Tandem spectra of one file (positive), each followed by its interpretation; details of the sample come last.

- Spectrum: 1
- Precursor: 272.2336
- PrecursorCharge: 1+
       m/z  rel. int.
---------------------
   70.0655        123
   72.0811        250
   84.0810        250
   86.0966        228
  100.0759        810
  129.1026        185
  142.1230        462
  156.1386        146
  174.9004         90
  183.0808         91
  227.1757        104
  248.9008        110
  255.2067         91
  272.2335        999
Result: Ion formula C14H30N3O2+; adduct and structure open. (p = 0.93). It comes off at 77 s.
Peak formulas, by exact mass: 272.2335 precursor | 255.2067 C14H27N2O2+ (NH3 lost) | 227.1757 C12H23N2O2+ (C2H7N lost) | 156.1386 C9H18NO+ (C5H12N2O lost) | 142.1230 C8H16NO+ (C6H14N2O lost) | 129.1026 C6H13N2O+ (C8H17NO lost) | 100.0759 C5H10NO+ (C9H20N2O lost) | 86.0966 C5H12N+ (C9H18N2O2 lost) | 84.0810 C5H10N+ (C9H20N2O2 lost) | 72.0811 C4H10N+ | 70.0655 C4H8N+

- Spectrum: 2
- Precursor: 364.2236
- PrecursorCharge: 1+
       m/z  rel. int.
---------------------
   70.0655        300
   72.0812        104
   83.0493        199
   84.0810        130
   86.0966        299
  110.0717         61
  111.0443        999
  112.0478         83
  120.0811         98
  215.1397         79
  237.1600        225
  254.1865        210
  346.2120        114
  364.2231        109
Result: Likely formula C19H29N3O4 ([M+H]+, ion C19H30N3O4+). (p = 0.80). It comes off at 122 s.
Peak formulas, by exact mass: 364.2231 precursor | 254.1865 C13H24N3O2+ (C6H6O2 lost) | 237.1600 C13H21N2O2+ (C6H9NO2 lost) | 215.1397 C10H19N2O3+ (C9H11NO lost) | 120.0811 C8H10N+ | 111.0443 C6H7O2+ | 110.0717 C5H8N3+ | 86.0966 C5H12N+ | 84.0810 C5H10N+ | 83.0493 C5H7O+ | 72.0812 C4H10N+ | 70.0655 C4H8N+

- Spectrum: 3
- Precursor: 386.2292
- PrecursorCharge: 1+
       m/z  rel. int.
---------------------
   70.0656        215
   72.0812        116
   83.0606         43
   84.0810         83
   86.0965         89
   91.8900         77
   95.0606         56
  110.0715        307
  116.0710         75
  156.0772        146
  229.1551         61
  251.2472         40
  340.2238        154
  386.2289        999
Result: Tentative composition C18H32N3O6+. (p = 0.74). It comes off at 110 s.
Peak formulas, by exact mass: 386.2289 precursor | 340.2238 C17H30N3O4+ (CH2O2 lost) | 229.1551 C11H21N2O3+ (C7H11NO3 lost) | 156.0772 C6H10N3O2+ | 116.0710 C5H10NO2+ | 110.0715 C5H8N3+ | 95.0606 C5H7N2+ | 86.0965 C5H12N+ | 84.0810 C5H10N+ | 83.0606 C4H7N2+ | 72.0812 C4H10N+ | 70.0656 C4H8N+

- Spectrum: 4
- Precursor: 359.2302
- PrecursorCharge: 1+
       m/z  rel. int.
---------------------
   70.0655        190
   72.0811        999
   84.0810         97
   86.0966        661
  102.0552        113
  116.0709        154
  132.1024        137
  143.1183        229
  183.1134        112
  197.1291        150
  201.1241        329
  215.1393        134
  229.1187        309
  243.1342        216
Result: Likely formula C16H30N4O5 ([M+H]+, ion C16H31N4O5+). (p = 0.94). It comes off at 136 s.
Peak formulas, by exact mass: 243.1342 C11H19N2O4+ (C5H12N2O lost) | 229.1187 C10H17N2O4+ (C6H14N2O lost) | 215.1393 C10H19N2O3+ (C6H12N2O2 lost) | 201.1241 C9H17N2O3+ (C7H14N2O2 lost) | 197.1291 C10H17N2O2+ (C6H14N2O3 lost) | 183.1134 C9H15N2O2+ (C7H16N2O3 lost) | 143.1183 C7H15N2O+ | 132.1024 C6H14NO2+ | 116.0709 C5H10NO2+ | 102.0552 C4H8NO2+ | 86.0966 C5H12N+ | 84.0810 C5H10N+ | 72.0811 C4H10N+ | 70.0655 C4H8N+

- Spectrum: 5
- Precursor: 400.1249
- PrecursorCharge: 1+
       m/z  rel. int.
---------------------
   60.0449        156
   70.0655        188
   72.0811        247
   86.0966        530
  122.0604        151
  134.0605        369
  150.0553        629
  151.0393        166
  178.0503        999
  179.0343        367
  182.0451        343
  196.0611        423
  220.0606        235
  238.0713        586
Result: Ion formula C17H22NO10+; adduct and structure open. (p = 1.00). It comes off at 137 s.
Ranked candidates: CC(=O)OCC(OC(C)=O)C(OC(C)=O)C1OC(C(=O)O)=CC2OC(C)=NC21 as [M+H]+ 26% | CC(=O)NC1C(O)C=C(C(=O)O)OC1C(OC(C)=O)C(COC(C)=O)OC(C)=O as [M+H-H2O]+ 13% | none of these 61%
Peak formulas, by exact mass: 238.0713 C11H12NO5+ (C6H10O5 lost) | 220.0606 C11H10NO4+ (C6H12O6 lost) | 196.0611 C9H10NO4+ | 182.0451 C8H8NO4+ | 179.0343 C9H7O4+ | 178.0503 C9H8NO3+ | 151.0393 C8H7O3+ | 150.0553 C8H8NO2+ | 134.0605 C8H8NO+ | 122.0604 C7H8NO+ | 86.0966 C5H12N+ | 72.0811 C4H10N+ | 70.0655 C4H8N+ | 60.0449 C2H6NO+

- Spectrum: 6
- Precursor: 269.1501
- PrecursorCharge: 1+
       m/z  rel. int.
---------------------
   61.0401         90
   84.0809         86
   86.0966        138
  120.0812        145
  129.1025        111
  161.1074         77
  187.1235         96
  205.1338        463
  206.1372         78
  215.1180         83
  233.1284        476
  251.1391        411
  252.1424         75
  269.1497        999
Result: Likely formula C13H20N2O4 ([M+H]+, ion C13H21N2O4+). (p = 0.73). It comes off at 133 s.
Peak formulas, by exact mass: 269.1497 precursor | 251.1391 C13H19N2O3+ (H2O lost) | 233.1284 C13H17N2O2+ (2 H2O lost) | 215.1180 C13H15N2O+ (3 H2O lost) | 205.1338 C12H17N2O+ (CH2O2 + H2O lost) | 187.1235 C12H15N2+ (CH6O4 lost) | 161.1074 C10H13N2+ (C3H8O4 lost) | 129.1025 C6H13N2O+ (C7H8O3 lost) | 120.0812 C8H10N+ (C5H11NO4 lost) | 86.0966 C5H12N+ (C8H9NO4 lost) | 84.0809 C5H10N+ (C8H11NO4 lost)

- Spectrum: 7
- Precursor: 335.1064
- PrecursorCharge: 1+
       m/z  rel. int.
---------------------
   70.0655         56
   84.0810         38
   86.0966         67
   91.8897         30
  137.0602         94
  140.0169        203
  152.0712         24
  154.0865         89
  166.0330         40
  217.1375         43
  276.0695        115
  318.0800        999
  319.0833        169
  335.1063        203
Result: Ion formula C16H19N2O4S+; adduct and structure open. (p = 0.97). It comes off at 80 s.
Peak formulas, by exact mass: 335.1063 precursor | 318.0800 C16H16NO4S+ (NH3 lost) | 276.0695 C14H14NO3S+ (C2H5NO lost) | 166.0330 C8H8NOS+ (C8H11NO3 lost) | 154.0865 C8H12NO2+ (C8H7NO2S lost) | 140.0169 C6H6NOS+ (C10H13NO3 lost) | 137.0602 C8H9O2+ (C8H10N2O2S lost) | 86.0966 C5H12N+ | 70.0655 C4H8N+

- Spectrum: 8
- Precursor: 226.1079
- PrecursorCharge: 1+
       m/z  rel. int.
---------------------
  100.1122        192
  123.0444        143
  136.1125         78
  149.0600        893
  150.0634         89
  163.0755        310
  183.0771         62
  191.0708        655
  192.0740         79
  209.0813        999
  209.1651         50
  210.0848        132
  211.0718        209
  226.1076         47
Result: Ion formula C11H16NO4+; adduct and structure open. (p = 1.00). It comes off at 131 s.
Peak formulas, by exact mass: 226.1076 precursor | 209.0813 C11H13O4+ (NH3 lost) | 191.0708 C11H11O3+ (H2O + NH3 lost) | 163.0755 C10H11O2+ (CH5NO2 lost) | 149.0600 C9H9O2+ (C2H7NO2 lost) | 136.1125 C9H14N+ (C2H2O4 lost) | 123.0444 C7H7O2+ (C4H9NO2 lost)

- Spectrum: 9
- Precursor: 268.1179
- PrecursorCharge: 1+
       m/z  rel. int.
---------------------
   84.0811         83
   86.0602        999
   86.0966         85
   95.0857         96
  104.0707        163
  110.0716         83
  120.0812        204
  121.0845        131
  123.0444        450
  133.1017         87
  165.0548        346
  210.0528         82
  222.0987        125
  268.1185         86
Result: Likely formula C13H17NO5 ([M+H]+, ion C13H18NO5+). Class: Carboxylic acids and derivatives. (p = 0.95). It comes off at 93 s.
Ranked candidates for C13H17NO5 [M+H]+: O=C(O)CCCNC(=O)CCc1ccc(O)c(O)c1 (in silico) 22% | none of these 78%
Peak formulas, by exact mass: 268.1185 precursor | 165.0548 C9H9O3+ (C4H9NO2 lost) | 133.1017 C10H13+ (C3H5NO5 lost) | 123.0444 C7H7O2+ (C6H11NO3 lost) | 120.0812 C8H10N+ (C5H8O5 lost) | 104.0707 C4H10NO2+ (C9H8O3 lost) | 95.0857 C7H11+ (C6H7NO5 lost) | 86.0966 C5H12N+ (C8H6O5 lost) | 86.0602 C4H8NO+ (C9H10O4 lost) | 84.0811 C5H10N+ (C8H8O5 lost)

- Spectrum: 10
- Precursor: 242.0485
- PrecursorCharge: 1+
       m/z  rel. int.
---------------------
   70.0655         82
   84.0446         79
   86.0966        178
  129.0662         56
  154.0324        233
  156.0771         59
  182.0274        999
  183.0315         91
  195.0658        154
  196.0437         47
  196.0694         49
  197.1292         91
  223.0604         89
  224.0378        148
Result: Likely formula C10H11NO4S ([M+H]+, ion C10H12NO4S+). (p = 0.81). It comes off at 117 s.
Ranked candidates for C10H11NO4S [M+H]+: 2-(5-acetamido-2-hydroxyphenyl)sulfanylacetic acid, CC(=O)Nc1ccc(O)c(SCC(=O)O)c1 50% | none of these 50%
Peak formulas, by exact mass: 224.0378 C10H10NO3S+ (H2O lost) | 196.0437 C9H10NO2S+ (CH2O2 lost) | 195.0658 C10H11O4+ (HNS lost) | 182.0274 C8H8NO2S+ (C2H4O2 lost) | 154.0324 C7H8NOS+ (C3H4O3 lost) | 84.0446 C4H6NO+ (C6H6O3S lost) | 70.0655 C4H8N+ (C6H4O4S lost)

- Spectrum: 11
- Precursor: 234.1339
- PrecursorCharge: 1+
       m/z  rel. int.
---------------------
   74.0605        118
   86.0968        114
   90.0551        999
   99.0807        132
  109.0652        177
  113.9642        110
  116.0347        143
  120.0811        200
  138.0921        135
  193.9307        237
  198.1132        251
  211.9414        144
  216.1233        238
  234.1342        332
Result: Likely formula C10H19NO5 ([M+H]+, ion C10H20NO5+). (p = 0.95). It comes off at 84 s.
Ranked candidates for C10H19NO5 [M+H]+: CC(O)C(C)(C)C(O)C(=O)NCCC(=O)O 28% | none of these 72%
Peak formulas, by exact mass: 234.1342 precursor | 216.1233 C10H18NO4+ (H2O lost) | 198.1132 C10H16NO3+ (2 H2O lost) | 138.0921 C8H12NO+ (C2H8O4 lost) | 120.0811 C8H10N+ (C2H10O5 lost) | 116.0347 C4H6NO3+ (C6H14O2 lost) | 109.0652 C7H9O+ (C3H11NO4 lost) | 99.0807 C6H11O+ (C4H9NO4 lost) | 90.0551 C3H8NO2+ (C7H12O3 lost) | 86.0968 C5H12N+ (C5H8O5 lost) | 74.0605 C3H8NO+ (C7H12O4 lost)

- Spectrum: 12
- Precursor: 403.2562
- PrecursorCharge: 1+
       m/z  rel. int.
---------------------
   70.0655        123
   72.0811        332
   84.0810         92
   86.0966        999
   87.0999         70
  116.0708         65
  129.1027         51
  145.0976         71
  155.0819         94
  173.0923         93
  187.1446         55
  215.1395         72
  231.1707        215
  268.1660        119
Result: Likely formula C18H34N4O6 ([M+H]+, ion C18H35N4O6+). (p = 0.97). It comes off at 135 s.
Peak formulas, by exact mass: 268.1660 C13H22N3O3+ (C5H13NO3 lost) | 231.1707 C11H23N2O3+ (C7H12N2O3 lost) | 215.1395 C10H19N2O3+ (C8H16N2O3 lost) | 187.1446 C9H19N2O2+ | 173.0923 C7H13N2O3+ | 155.0819 C7H11N2O2+ | 145.0976 C6H13N2O2+ | 129.1027 C6H13N2O+ | 116.0708 C5H10NO2+ | 86.0966 C5H12N+ | 84.0810 C5H10N+ | 72.0811 C4H10N+ | 70.0655 C4H8N+

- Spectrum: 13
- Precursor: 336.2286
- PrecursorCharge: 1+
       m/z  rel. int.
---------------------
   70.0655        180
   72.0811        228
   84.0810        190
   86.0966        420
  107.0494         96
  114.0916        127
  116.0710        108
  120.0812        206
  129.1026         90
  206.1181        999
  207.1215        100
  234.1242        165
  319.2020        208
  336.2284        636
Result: Likely formula C18H29N3O3 ([M+H]+, ion C18H30N3O3+). (p = 0.74). It comes off at 127 s.
Ranked candidates for C18H29N3O3 [M+H]+: CC(=O)NCCCCNCCCNC(=O)CCc1ccc(O)cc1 (in silico) 15% | CC(=O)NCCCNCCCCNC(=O)CCc1ccc(O)cc1 (in silico) 3% | none of these 82%
Peak formulas, by exact mass: 336.2284 precursor | 319.2020 C18H27N2O3+ (NH3 lost) | 234.1242 C12H16N3O2+ (C6H14O lost) | 206.1181 C12H16NO2+ (C6H14N2O lost) | 129.1026 C6H13N2O+ | 120.0812 C8H10N+ | 116.0710 C5H10NO2+ | 114.0916 C6H12NO+ | 107.0494 C7H7O+ | 86.0966 C5H12N+ | 84.0810 C5H10N+ | 72.0811 C4H10N+ | 70.0655 C4H8N+

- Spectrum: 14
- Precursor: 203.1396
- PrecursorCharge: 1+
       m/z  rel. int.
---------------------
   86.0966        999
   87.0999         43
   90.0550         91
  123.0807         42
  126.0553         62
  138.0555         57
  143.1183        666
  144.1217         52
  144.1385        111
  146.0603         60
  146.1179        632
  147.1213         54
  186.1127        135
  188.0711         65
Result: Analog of Gly-Ile (CCC(C)C(NC(=O)CN)C(=O)O); mass difference +14.0157, +CH2. 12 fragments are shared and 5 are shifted. So [M+H]+ of C9H18N2O3. The link is tentative. It comes off at 116 s.
Peak formulas, by exact mass: 146.1179 C7H16NO2+ (C2H3NO lost) | 143.1183 C7H15N2O+ (C2H4O2 lost) | 126.0553 C6H8NO2+ (C3H11NO lost) | 86.0966 C5H12N+ (C4H7NO3 lost)

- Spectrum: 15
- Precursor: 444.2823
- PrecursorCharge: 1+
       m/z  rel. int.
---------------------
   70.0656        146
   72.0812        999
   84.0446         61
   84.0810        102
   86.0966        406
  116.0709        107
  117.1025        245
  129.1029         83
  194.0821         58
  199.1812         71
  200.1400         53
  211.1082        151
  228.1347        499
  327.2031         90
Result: Likely formula C20H37N5O6 ([M+H]+, ion C20H38N5O6+). (p = 0.93). It comes off at 132 s.
Peak formulas, by exact mass: 327.2031 C15H27N4O4+ (C5H11NO2 lost) | 228.1347 C10H18N3O3+ | 211.1082 C10H15N2O3+ | 200.1400 C9H18N3O2+ | 199.1812 C11H23N2O+ | 194.0821 C10H12NO3+ | 129.1029 C6H13N2O+ | 117.1025 C5H13N2O+ | 116.0709 C5H10NO2+ | 86.0966 C5H12N+ | 84.0810 C5H10N+ | 84.0446 C4H6NO+ | 72.0812 C4H10N+ | 70.0656 C4H8N+

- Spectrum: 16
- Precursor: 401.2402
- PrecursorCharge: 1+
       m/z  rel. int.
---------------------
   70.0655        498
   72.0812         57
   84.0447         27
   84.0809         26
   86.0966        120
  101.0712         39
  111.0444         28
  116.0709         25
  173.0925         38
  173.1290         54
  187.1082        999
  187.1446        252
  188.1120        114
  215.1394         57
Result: Likely formula C18H32N4O6 ([M+H]+, ion C18H33N4O6+). (p = 0.98). It comes off at 77 s.
Ranked candidates for C18H32N4O6 [M+H]+: CCC(C)C(NC(=O)C(N)C(C)O)C(=O)N1CCCC1C(=O)NC(C)C(=O)O (in silico) 8% | CC(C)CC(NC(=O)C(N)C(C)O)C(=O)N1CCCC1C(=O)NC(C)C(=O)O (in silico) 6% | none of these 86%
Peak formulas, by exact mass: 215.1394 C10H19N2O3+ (C8H14N2O3 lost) | 187.1446 C9H19N2O2+ | 187.1082 C8H15N2O3+ | 173.1290 C8H17N2O2+ | 86.0966 C5H12N+ | 72.0812 C4H10N+ | 70.0655 C4H8N+

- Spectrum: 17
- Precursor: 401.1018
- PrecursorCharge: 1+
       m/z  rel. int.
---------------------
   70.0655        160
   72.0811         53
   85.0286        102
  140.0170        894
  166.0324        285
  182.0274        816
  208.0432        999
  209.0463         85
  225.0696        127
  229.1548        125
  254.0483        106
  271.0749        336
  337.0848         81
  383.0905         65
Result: Likely formula C16H20N2O8S ([M+H]+, ion C16H21N2O8S+). Class: Carboxylic acids and derivatives. (p = 0.97). It comes off at 109 s.
Peak formulas, by exact mass: 383.0905 C16H19N2O7S+ (H2O lost) | 271.0749 C11H15N2O4S+ (C5H6O4 lost) | 254.0483 C11H12NO4S+ (C5H9NO4 lost) | 225.0696 C10H13N2O2S+ (C6H8O6 lost) | 208.0432 C10H10NO2S+ (C6H11NO6 lost) | 182.0274 C8H8NO2S+ | 166.0324 C8H8NOS+ | 140.0170 C6H6NOS+ | 85.0286 C4H5O2+ | 72.0811 C4H10N+ | 70.0655 C4H8N+

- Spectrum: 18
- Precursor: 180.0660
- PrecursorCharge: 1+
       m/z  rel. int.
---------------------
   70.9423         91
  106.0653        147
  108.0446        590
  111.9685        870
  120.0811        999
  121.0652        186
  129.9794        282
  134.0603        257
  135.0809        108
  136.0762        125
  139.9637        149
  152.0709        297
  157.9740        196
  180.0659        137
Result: Ion formula C9H10NO3+; adduct and structure open. (p = 0.98). It comes off at 92 s.
Ranked candidates: 2-[2-formyl-5-(hydroxymethyl)pyrrol-1-yl]propanoic acid, CC(C(=O)O)n1c(C=O)ccc1CO as [M+H-H2O]+ (in silico) 9% | CC1C(=O)OCc2ccc(C=O)n21 as [M+H]+ 8% | none of these 83%
Peak formulas, by exact mass: 180.0659 precursor | 152.0709 C8H10NO2+ (CO lost) | 136.0762 C8H10NO+ (CO2 lost) | 134.0603 C8H8NO+ (CH2O2 lost) | 121.0652 C8H9O+ (CHNO2 lost) | 108.0446 C6H6NO+ (C3H4O2 lost) | 106.0653 C7H8N+ (C2H2O3 lost)

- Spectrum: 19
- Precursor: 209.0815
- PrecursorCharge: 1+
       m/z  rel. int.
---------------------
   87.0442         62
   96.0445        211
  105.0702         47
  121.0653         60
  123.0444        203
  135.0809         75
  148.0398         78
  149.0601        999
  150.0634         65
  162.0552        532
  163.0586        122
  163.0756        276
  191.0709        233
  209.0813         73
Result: Ion formula C11H13O4+; adduct and structure open. (p = 0.92). It comes off at 79 s.
Ranked candidates for C11H12O4 [M+H]+: 5-(3,4-Dihydroxybenzyl)-4,5-dihydrofuran-2(3H)-one, O=C1CCC(Cc2ccc(O)c(O)c2)O1 24% | 5-(3',5'-dihydroxyphenyl)-gamma-valerolactone, O=C1CCC(Cc2cc(O)cc(O)c2)O1 8% | none of these 68%
Peak formulas, by exact mass: 209.0813 precursor | 191.0709 C11H11O3+ (H2O lost) | 163.0756 C10H11O2+ (CH2O2 lost) | 149.0601 C9H9O2+ (C2H4O2 lost) | 135.0809 C9H11O+ (C2H2O3 lost) | 123.0444 C7H7O2+ (C4H6O2 lost) | 121.0653 C8H9O+ (C3H4O3 lost) | 105.0702 C8H9+ (C3H4O4 lost) | 87.0442 C4H7O2+ (C7H6O2 lost)

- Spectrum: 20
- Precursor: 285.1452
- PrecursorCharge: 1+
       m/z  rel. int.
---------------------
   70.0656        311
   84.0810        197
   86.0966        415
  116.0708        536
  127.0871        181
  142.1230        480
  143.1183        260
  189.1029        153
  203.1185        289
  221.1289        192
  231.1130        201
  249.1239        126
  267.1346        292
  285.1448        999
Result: Tentative composition C13H21N2O5+. (p = 0.82). It comes off at 92 s.
Peak formulas, by exact mass: 285.1448 precursor | 267.1346 C13H19N2O4+ (H2O lost) | 249.1239 C13H17N2O3+ (2 H2O lost) | 231.1130 C13H15N2O2+ (3 H2O lost) | 221.1289 C12H17N2O2+ (CH2O2 + H2O lost) | 203.1185 C12H15N2O+ (CH6O4 lost) | 189.1029 C11H13N2O+ (C2H8O4 lost) | 143.1183 C7H15N2O+ (C6H6O4 lost) | 142.1230 C8H16NO+ (C5H5NO4 lost) | 127.0871 C6H11N2O+ (C7H10O4 lost) | 116.0708 C5H10NO2+ (C8H11NO3 lost) | 86.0966 C5H12N+ (C8H9NO5 lost) | 84.0810 C5H10N+ | 70.0656 C4H8N+

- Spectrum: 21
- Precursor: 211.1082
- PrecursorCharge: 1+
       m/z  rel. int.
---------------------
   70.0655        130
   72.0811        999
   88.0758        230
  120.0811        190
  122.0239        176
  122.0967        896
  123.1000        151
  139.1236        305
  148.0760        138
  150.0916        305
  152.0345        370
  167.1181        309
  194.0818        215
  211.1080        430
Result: Likely formula C10H14N2O3 ([M+H]+, ion C10H15N2O3+). (p = 0.88). It comes off at 86 s.
Ranked candidates for C10H14N2O3 [M+H]+: NCCCCn1c(C=O)ccc1C(=O)O (in silico) 12% | none of these 88%
Peak formulas, by exact mass: 211.1080 precursor | 194.0818 C10H12NO3+ (NH3 lost) | 167.1181 C9H15N2O+ (CO2 lost) | 152.0345 C7H6NO3+ (C3H9N lost) | 150.0916 C9H12NO+ (CH3NO2 lost) | 148.0760 C9H10NO+ (CH5NO2 lost) | 139.1236 C8H15N2+ (C2O3 lost) | 122.0967 C8H12N+ (C2H3NO3 lost) | 122.0239 C6H4NO2+ (C4H11NO lost) | 120.0811 C8H10N+ (C2H5NO3 lost) | 88.0758 C4H10NO+ (C6H5NO2 lost) | 72.0811 C4H10N+ (C6H5NO3 lost) | 70.0655 C4H8N+ (C6H7NO3 lost)

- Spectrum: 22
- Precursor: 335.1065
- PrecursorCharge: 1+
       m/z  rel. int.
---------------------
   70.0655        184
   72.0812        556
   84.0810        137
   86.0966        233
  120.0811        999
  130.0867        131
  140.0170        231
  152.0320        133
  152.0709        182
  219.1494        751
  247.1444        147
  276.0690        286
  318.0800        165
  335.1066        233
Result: Likely formula C16H18N2O4S ([M+H]+, ion C16H19N2O4S+). (p = 0.82). It comes off at 114 s.
Peak formulas, by exact mass: 335.1066 precursor | 318.0800 C16H16NO4S+ (NH3 lost) | 276.0690 C14H14NO3S+ (C2H5NO lost) | 247.1444 C14H19N2O2+ (C2O2S lost) | 219.1494 C13H19N2O+ (C3O3S lost) | 152.0709 C8H10NO2+ (C8H9NO2S lost) | 140.0170 C6H6NOS+ (C10H13NO3 lost) | 130.0867 C6H12NO2+ | 120.0811 C8H10N+ | 86.0966 C5H12N+ | 84.0810 C5H10N+ | 72.0812 C4H10N+ | 70.0655 C4H8N+

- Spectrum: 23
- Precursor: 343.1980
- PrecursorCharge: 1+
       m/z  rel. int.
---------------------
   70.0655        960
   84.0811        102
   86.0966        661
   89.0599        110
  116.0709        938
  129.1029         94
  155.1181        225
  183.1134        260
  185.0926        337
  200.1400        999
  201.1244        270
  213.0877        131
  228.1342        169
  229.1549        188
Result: Likely formula C15H26N4O5 ([M+H]+, ion C15H27N4O5+). (p = 0.96). It comes off at 96 s.
Ranked candidates for C15H26N4O5 [M+H]+: Asn-Ile-Pro, CCC(C)C(NC(=O)C(N)CC(N)=O)C(=O)N1CCCC1C(=O)O 11% | Asn-Leu-Pro, CC(C)CC(NC(=O)C(N)CC(N)=O)C(=O)N1CCCC1C(=O)O 6% | none of these 83%
Peak formulas, by exact mass: 229.1549 C11H21N2O3+ (C4H6N2O2 lost) | 228.1342 C10H18N3O3+ (C5H9NO2 lost) | 213.0877 C9H13N2O4+ (C6H14N2O lost) | 201.1244 C9H17N2O3+ (C6H10N2O2 lost) | 200.1400 C9H18N3O2+ (C6H9NO3 lost) | 185.0926 C8H13N2O3+ (C7H14N2O2 lost) | 183.1134 C9H15N2O2+ (C6H12N2O3 lost) | 155.1181 C8H15N2O+ (C7H12N2O4 lost) | 129.1029 C6H13N2O+ | 116.0709 C5H10NO2+ | 89.0599 C4H9O2+ | 86.0966 C5H12N+ | 84.0811 C5H10N+ | 70.0655 C4H8N+

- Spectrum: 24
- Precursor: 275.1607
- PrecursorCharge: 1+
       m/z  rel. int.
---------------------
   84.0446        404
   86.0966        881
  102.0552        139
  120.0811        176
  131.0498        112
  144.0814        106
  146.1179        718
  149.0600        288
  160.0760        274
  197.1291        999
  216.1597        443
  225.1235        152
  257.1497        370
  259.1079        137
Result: Likely formula C12H22N2O5 ([M+H]+, ion C12H23N2O5+). (p = 0.97). It comes off at 133 s.
Ranked candidates for C12H22N2O5 [M+H]+: COC(=O)C(CC(C)C)NC(=O)C(N)CCC(=O)O (in silico) 18% | none of these 82%
Peak formulas, by exact mass: 257.1497 C12H21N2O4+ (H2O lost) | 225.1235 C11H17N2O3+ (CH6O2 lost) | 216.1597 C11H22NO3+ (CHNO2 lost) | 197.1291 C10H17N2O2+ (C2H6O3 lost) | 160.0760 C10H10NO+ (C2H13NO4 lost) | 149.0600 C9H9O2+ (C3H14N2O3 lost) | 146.1179 C7H16NO2+ (C5H7NO3 lost) | 144.0814 C10H10N+ (C2H13NO5 lost) | 131.0498 C9H7O+ (C3H16N2O4 lost) | 120.0811 C8H10N+ (C4H13NO5 lost) | 102.0552 C4H8NO2+ (C8H15NO3 lost) | 86.0966 C5H12N+ (C7H11NO5 lost) | 84.0446 C4H6NO+ (C8H17NO4 lost)

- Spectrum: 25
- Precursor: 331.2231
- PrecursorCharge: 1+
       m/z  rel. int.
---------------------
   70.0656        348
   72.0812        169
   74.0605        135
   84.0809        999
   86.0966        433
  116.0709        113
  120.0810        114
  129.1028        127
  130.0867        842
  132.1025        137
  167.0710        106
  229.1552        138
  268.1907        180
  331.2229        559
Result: Likely formula C16H30N2O5 ([M+H]+, ion C16H31N2O5+). Class: Carboxylic acids and derivatives. (p = 0.93). It comes off at 84 s.
Peak formulas, by exact mass: 331.2229 precursor | 268.1907 C15H26NO3+ (CH5NO2 lost) | 229.1552 C11H21N2O3+ (C5H10O2 lost) | 167.0710 C9H11O3+ (C7H20N2O2 lost) | 132.1025 C6H14NO2+ (C10H17NO3 lost) | 130.0867 C6H12NO2+ | 129.1028 C6H13N2O+ | 120.0810 C8H10N+ | 116.0709 C5H10NO2+ | 86.0966 C5H12N+ | 84.0809 C5H10N+ | 74.0605 C3H8NO+ | 72.0812 C4H10N+ | 70.0656 C4H8N+

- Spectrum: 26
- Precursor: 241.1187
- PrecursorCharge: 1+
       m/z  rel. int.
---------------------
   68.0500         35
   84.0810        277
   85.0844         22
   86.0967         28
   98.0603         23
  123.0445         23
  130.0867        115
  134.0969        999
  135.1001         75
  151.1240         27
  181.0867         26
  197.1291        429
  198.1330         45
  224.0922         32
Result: Likely formula C11H16N2O4 ([M+H]+, ion C11H17N2O4+). Class: Carboxylic acids and derivatives. (p = 0.90). It comes off at 97 s.
Ranked candidates for C11H16N2O4 [M+H]+: NC(CCCCn1cccc1C(=O)O)C(=O)O (in silico) 12% | none of these 88%
Peak formulas, by exact mass: 197.1291 C10H17N2O2+ (CO2 lost) | 134.0969 C9H12N+ (C2H5NO4 lost) | 130.0867 C6H12NO2+ (C5H5NO2 lost) | 84.0810 C5H10N+ (C6H7NO4 lost)

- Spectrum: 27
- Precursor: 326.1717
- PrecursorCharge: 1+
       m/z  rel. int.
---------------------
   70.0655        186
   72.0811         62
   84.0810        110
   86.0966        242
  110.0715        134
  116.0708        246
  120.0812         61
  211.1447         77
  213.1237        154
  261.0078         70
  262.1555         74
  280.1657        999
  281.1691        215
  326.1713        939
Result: Likely formula C15H23N3O5 ([M+H]+, ion C15H24N3O5+). (p = 0.82). It comes off at 115 s.
Peak formulas, by exact mass: 326.1713 precursor | 280.1657 C14H22N3O3+ (CH2O2 lost) | 262.1555 C14H20N3O2+ (CH2O2 + H2O lost) | 213.1237 C10H17N2O3+ (C5H7NO2 lost) | 211.1447 C11H19N2O2+ (C4H5NO3 lost) | 120.0812 C8H10N+ | 116.0708 C5H10NO2+ | 110.0715 C5H8N3+ | 86.0966 C5H12N+ | 84.0810 C5H10N+ | 72.0811 C4H10N+ | 70.0655 C4H8N+

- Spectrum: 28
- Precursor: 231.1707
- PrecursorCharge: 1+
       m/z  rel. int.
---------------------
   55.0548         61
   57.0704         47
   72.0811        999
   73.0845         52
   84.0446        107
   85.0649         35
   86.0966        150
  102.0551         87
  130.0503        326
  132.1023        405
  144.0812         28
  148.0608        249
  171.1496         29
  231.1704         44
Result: Likely formula C11H22N2O3 ([M+H]+, ion C11H23N2O3+). (p = 0.96). It comes off at 118 s.
Peak formulas, by exact mass: 231.1704 precursor | 132.1023 C6H14NO2+ (C5H9NO lost) | 130.0503 C5H8NO3+ (C6H15N lost) | 102.0551 C4H8NO2+ (C7H15NO lost) | 86.0966 C5H12N+ (C6H11NO3 lost) | 84.0446 C4H6NO+ (C7H17NO2 lost) | 72.0811 C4H10N+ (C7H13NO3 lost) | 57.0704 C4H9+ (C7H14N2O3 lost) | 55.0548 C4H7+ (C7H16N2O3 lost)

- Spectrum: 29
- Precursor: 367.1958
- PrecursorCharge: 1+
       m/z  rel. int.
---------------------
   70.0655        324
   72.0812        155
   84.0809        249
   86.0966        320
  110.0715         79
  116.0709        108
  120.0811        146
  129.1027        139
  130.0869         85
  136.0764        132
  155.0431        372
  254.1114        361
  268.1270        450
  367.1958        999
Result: Likely formula C15H28N4O5 ([M+Na]+, ion C15H28N4NaO5+). (p = 0.94). It comes off at 125 s.
Peak formulas, by exact mass: 367.1958 precursor | 268.1270 C10H19N3NaO4+ (C5H9NO lost) | 254.1114 C9H17N3NaO4+ (C6H11NO lost) | 155.0431 C4H8N2NaO3+ | 136.0764 C8H10NO+ | 130.0869 C6H12NO2+ | 129.1027 C6H13N2O+ | 120.0811 C8H10N+ | 116.0709 C5H10NO2+ | 110.0715 C5H8N3+ | 86.0966 C5H12N+ | 84.0809 C5H10N+ | 72.0812 C4H10N+ | 70.0655 C4H8N+

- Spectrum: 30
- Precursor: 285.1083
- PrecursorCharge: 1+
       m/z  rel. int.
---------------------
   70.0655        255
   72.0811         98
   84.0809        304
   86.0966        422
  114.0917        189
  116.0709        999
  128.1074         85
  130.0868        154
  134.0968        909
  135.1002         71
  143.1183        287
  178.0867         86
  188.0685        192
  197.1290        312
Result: Tentative composition C12H17N2O6+. This ion alone may not settle the call. (p = 0.61). It comes off at 124 s.
Peak formulas, by exact mass: 197.1290 C10H17N2O2+ (C2O4 lost) | 178.0867 C10H12NO2+ (C2H5NO4 lost) | 134.0968 C9H12N+ (C3H5NO6 lost) | 130.0868 C6H12NO2+ (C6H5NO4 lost) | 128.1074 C7H14NO+ (C5H3NO5 lost) | 116.0709 C5H10NO2+ (C7H7NO4 lost) | 114.0917 C6H12NO+ (C6H5NO5 lost) | 86.0966 C5H12N+ (C7H5NO6 lost) | 84.0809 C5H10N+ | 72.0811 C4H10N+ | 70.0655 C4H8N+

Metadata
Source: Homo sapiens
MS platform: Q Exactive
Preparation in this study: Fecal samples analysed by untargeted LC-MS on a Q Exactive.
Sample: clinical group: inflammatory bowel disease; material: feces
Title: IBD Stool Samples Metabolomics
